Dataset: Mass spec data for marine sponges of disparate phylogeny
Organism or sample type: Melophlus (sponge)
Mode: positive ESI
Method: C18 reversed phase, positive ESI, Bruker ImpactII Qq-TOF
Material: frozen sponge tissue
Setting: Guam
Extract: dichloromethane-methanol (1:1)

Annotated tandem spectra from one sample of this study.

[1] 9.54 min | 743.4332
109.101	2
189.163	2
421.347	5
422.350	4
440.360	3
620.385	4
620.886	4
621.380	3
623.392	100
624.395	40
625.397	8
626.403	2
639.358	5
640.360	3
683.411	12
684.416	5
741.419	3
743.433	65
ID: Ion C40H64NaO11+, likely [M+Na]+ of C40H64O11; structure open.
Peaks: 421.347 C30H45O+; 683.411 C38H60NaO9+ (loss of C2H4O2); 743.433 C40H64NaO11+ (precursor)

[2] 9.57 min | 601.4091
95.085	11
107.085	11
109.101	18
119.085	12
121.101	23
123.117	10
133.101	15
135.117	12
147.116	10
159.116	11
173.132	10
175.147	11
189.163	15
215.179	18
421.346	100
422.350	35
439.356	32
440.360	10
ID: Composition C36H57O7+; not identified further.
Peaks: 95.085 C7H11+; 107.085 C8H11+; 109.101 C8H13+; 119.085 C9H11+; 121.101 C9H13+; 123.117 C9H15+; 133.101 C10H13+; 135.117 C10H15+; 147.116 C11H15+; 159.116 C12H15+; 173.132 C13H17+; 175.147 C13H19+; 189.163 C14H21+; 215.179 C16H23+; 421.346 C30H45O+; 439.356 C30H47O2+

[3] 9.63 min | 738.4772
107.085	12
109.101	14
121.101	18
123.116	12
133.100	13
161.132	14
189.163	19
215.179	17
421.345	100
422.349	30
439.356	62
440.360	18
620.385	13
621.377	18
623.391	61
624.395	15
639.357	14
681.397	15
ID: Ion C40H68NO11+, likely [M+NH4]+ of C40H64O11; structure open.
Chance of each structure for C40H64O11 [M+NH4]+: CC(=O)OC(C=C(C)CCC1C(C)=CCC(=O)C1(C)C)CC=C(C)CCC1C(C)(OC(C)=O)CCC(OC2OC(CO)C(O)C(O)C2O)C1(C)C 14%; C=C(C)C(O)C(O)CC(C)C1CCC2(C)C1=CCC1C3(C)CCC(OC(C)=O)C(C)(C)C3CC(OC3OC(COC(C)=O)C(O)C(O)C3O)C12C 6%; not listed 80%
Peaks: 107.085 C8H11+; 109.101 C8H13+; 121.101 C9H13+; 123.116 C9H15+; 133.100 C10H13+; 161.132 C12H17+; 189.163 C14H21+; 215.179 C16H23+; 421.345 C30H45O+; 439.356 C30H47O2+; 621.377 C38H53O7+; 623.391 C38H55O7+; 639.357 C33H53NO11+•

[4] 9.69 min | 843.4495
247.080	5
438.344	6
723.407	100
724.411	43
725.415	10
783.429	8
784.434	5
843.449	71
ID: Ion C44H68NaO14+, likely [M+Na]+ of C44H68O14; structure open. Likely class: Prenol lipids.
Chance of each structure for C44H68O14 [M+Na]+: pouoside D, CC(=O)OC(C=C(C)C(CC1C(C)=CCC(=O)C1(C)C)OC(C)=O)CC=C(C)CCC1C(C)(OC(C)=O)CCC(OC2OC(CO)C(O)C(O)C2OC(C)=O)C1(C)C 13%; not listed 87%
Peaks: 247.080 C10H15O7+; 843.449 C44H68NaO14+ (precursor)

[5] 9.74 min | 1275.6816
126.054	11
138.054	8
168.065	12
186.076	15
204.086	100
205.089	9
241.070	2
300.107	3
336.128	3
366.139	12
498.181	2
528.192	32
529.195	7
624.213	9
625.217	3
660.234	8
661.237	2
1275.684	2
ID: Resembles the [M+H]+ spectrum of Sarasinoside A1 (CC(=O)NC1C(OC2COC(OC3CCC4(C)C5=C(CCC4C3(C)C)C3CCC(C(C)CC(=O)C=C(C)C)C3(C)CC5)C(OC3OC(COC4OC(CO)C(O)C(O)C4OC4OC(CO)C(O)C(O)C4O)C(O)C(O)C3NC(C)=O)C2O)OC(CO)C(O)C1O, m/z 1289.6637); the precursor differs by +H2 -O. So [M+H]+ of C62H102N2O25. Most simply a carbonyl reduced to CH2, position undetermined.
Peaks: 126.054 C6H8NO2+; 138.054 C7H8NO2+; 168.065 C8H10NO3+; 186.076 C8H12NO4+; 204.086 C8H14NO5+; 241.070 C11H13O6+; 300.107 C13H18NO7+; 336.128 C13H22NO9+; 366.139 C14H24NO10+; 1275.684 C62H103N2O25+ (precursor)
